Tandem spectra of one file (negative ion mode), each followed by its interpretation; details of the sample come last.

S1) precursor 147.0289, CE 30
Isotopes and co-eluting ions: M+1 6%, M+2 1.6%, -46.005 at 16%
57.0333	31	C3H5O-
59.0125	100	C2H3O2-
61.9870	19
65.9795	5
71.0125	28	C3H3O2-
75.0075	24	C2H3O3-
85.0283	33	C4H5O2-
87.0076	55	C3H3O3-
99.0074	17	C4H3O3-
101.0227	6	C4H5O3-
111.0073	8	C5H3O3-
121.1263	4
129.0182	24	C5H5O4-
147.0292	40	C5H7O5- precursor
Interpretation: The ion is C5H7O5-. (p = 1.00). Observed at 483 s.

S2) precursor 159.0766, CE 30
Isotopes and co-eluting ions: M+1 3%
57.0330	2
58.0285	80	C2H4NO-
85.0283	4	C4H5O2-
88.0390	2
97.0283	7	C5H5O2-
99.0550	8	C4H7N2O-
113.0429	3
113.0710	3
115.0020	2
115.0388	2
115.0864	11	C5H11N2O-
117.0659	94	C4H9N2O2-
129.0181	2
139.0499	12
141.0661	13	C6H9N2O2-
159.0766	100	C6H11N2O3- precursor
Interpretation: Tentative composition C6H11N2O3-. (p = 0.87). Observed at 484 s.

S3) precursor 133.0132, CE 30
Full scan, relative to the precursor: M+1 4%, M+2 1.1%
71.0126	62	C3H3O2-
72.9917	13	C2HO3-
89.0232	9	C3H5O3-
115.0026	100	C4H3O4-
133.0132	28	C4H5O5- precursor
Interpretation: The ion is C4H5O5-. (p = 0.92). Observed at 484 s.

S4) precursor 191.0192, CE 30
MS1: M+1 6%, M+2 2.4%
57.0332	45	C3H5O-
59.0125	100	C2H3O2-
71.0125	14	C3H3O2-
72.9918	32	C2HO3-
75.0076	8	C2H3O3-
78.9578	15
83.0126	10	C4H3O2-
85.0283	26	C4H5O2-
87.0075	49	C3H3O3-
99.0076	11	C4H3O3-
101.0233	14	C4H5O3-
102.9476	5
111.0076	64	C5H3O3-
129.0182	35	C5H5O4-
131.0341	9
147.0289	54	C5H7O5-
149.0447	5
191.0194	15	C6H7O7- precursor
Interpretation: Ion C6H7O7-, likely [M-H]- of C6H8O7; structure open. (p = 0.97). Observed at 485 s.
Chance of each structure for C6H8O7 [M-H]-: Citric acid, O=C(O)CC(O)(CC(=O)O)C(=O)O (0.43); Isocitric acid, O=C(O)CC(C(=O)O)C(O)C(=O)O (0.08); 2,3,4,5-tetrahydroxy-6-oxohex-2-enoic acid, O=CC(O)C(O)C(O)=C(O)C(=O)O (0.07); not listed (0.42)

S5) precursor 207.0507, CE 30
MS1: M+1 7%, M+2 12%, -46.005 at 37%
58.0047	2
59.0125	19	C2H3O2-
71.0126	5	C3H3O2-
72.9918	2
73.0281	2
83.0125	2
89.0231	6	C3H5O3-
99.0075	3
117.0182	100	C4H5O4-
135.0449	3
207.0508	8	C7H11O7- precursor
Interpretation: The ion is C7H11O7-. (p = 1.00). Observed at 485 s.

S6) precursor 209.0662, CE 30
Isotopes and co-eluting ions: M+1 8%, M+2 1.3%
57.0332	13	C3H5O-
59.0125	11	C2H3O2-
71.0125	6	C3H3O2-
72.9918	4	C2HO3-
73.0283	2
83.0126	2	C4H3O2-
84.0203	2
85.0282	53	C4H5O2-
87.0075	20	C3H3O3-
89.0232	3	C3H5O3-
97.0281	2	C5H5O2-
99.0075	4	C4H3O3-
101.0234	2	C4H5O3-
111.0079	5	C5H3O3-
129.0183	40	C5H5O4-
141.0183	3	C6H5O4-
159.0290	10	C6H7O5-
209.0663	100	C7H13O7- precursor
Interpretation: Ion C7H13O7-, likely [M-H]- of C7H14O7; structure open. (p = 0.99). Observed at 485 s.
Chance of each structure for C7H14O7 [M-H]-: 2,4,5,6-tetrahydroxy-3-methoxyhexanoic acid, COC(C(O)C(=O)O)C(O)C(O)CO (in silico) (0.12); COC(CO)C(O)C(O)C(O)C(=O)O (in silico) (0.03); not listed (0.85)

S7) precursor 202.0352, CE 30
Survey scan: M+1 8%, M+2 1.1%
74.0235	24	C2H4NO2-
82.0285	4	C4H4NO-
86.0600	4	C4H8NO-
96.0443	20	C5H6NO-
98.0234	3
110.0235	4	C5H4NO2-
112.0392	13	C5H6NO2-
140.0342	17	C6H6NO3-
156.0293	100	C6H6NO4-
158.0450	3
184.0246	33	C7H6NO5-
202.0354	10	C7H8NO6- precursor
Interpretation: The ion is C7H8NO6-. (p = 1.00). Observed at 486 s.

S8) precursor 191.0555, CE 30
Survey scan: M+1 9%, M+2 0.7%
57.0332	8	C3H5O-
59.0125	100	C2H3O2-
71.0125	3
72.9918	5	C2HO3-
73.0282	2
78.9578	5
85.0282	5	C4H5O2-
87.0075	9	C3H3O3-
101.0233	3
111.0076	11	C5H3O3-
129.0183	6	C5H5O4-
131.0339	11	C5H7O4-
147.0290	10	C5H7O5-
149.0445	3
191.0552	3	C7H11O6- precursor
Interpretation: The ion is C7H11O6-. (p = 0.99). Observed at 486 s.

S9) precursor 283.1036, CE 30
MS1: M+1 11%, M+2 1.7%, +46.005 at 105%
59.0125	100	C2H3O2-
71.0126	82	C3H3O2-
73.0282	15	C3H5O2-
83.0125	6	C4H3O2-
85.0282	17	C4H5O2-
89.0232	77	C3H5O3-
95.0130	4	C5H3O2-
101.0233	79	C4H5O3-
113.0233	43	C5H5O3-
119.0339	36	C4H7O4-
120.9950	6
121.0495	59	C4H9O4-
143.0340	9	C6H7O4-
149.0445	7	C5H9O5-
159.0283	5
161.0449	32	C6H9O5-
179.0555	15	C6H11O6-
283.1038	100	C10H19O9- precursor
Interpretation: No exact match. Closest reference: Trehalose, OCC1OC(OC2OC(CO)C(O)C(O)C2O)C(O)C(O)C1O ([M-H]- 341.1089), shifted by -58.0055 (-C2H2O2). Formula C10H20O9, [M-H]-. Observed at 486 s.

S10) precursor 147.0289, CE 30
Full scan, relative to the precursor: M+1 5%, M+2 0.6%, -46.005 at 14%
57.0331	30	C3H5O-
59.0125	100	C2H3O2-
61.9871	7
71.0124	20	C3H3O2-
72.9917	5	C2HO3-
75.0075	24	C2H3O3-
85.0284	37	C4H5O2-
87.0076	36	C3H3O3-
99.0078	8	C4H3O3-
111.0073	6	C5H3O3-
129.0184	19	C5H5O4-
147.0294	37	C5H7O5- precursor
Interpretation: The ion is C5H7O5-. (p = 1.00). Observed at 486 s.

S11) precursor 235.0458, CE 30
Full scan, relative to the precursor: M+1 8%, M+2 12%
59.0125	100	C2H3O2-
71.0126	2
73.0282	3
87.0075	2
89.0231	3
103.0025	15	C3H3O4-
131.0340	14	C5H7O4-
149.0446	18	C5H9O5-
191.0555	5	C7H11O6-
Interpretation: Ion C8H11O8-, likely [M-H]- of C8H12O8; structure open. (p = 0.90). Observed at 487 s.

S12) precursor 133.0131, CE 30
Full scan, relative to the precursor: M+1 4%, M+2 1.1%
71.0125	61	C3H3O2-
72.9918	13	C2HO3-
89.0231	8	C3H5O3-
115.0025	100	C4H3O4-
133.0132	27	C4H5O5- precursor
Interpretation: The ion is C4H5O5-. (p = 0.92). Observed at 487 s.

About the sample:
Organism or sample type: Arabidopsis thaliana
Instrument: Thermo Q Exactive HF hybrid Orbitrap
Method: HILIC amide, negative mode
Material: plant tissue
Study: Arabidopsis Nit1 knockout metabolomics
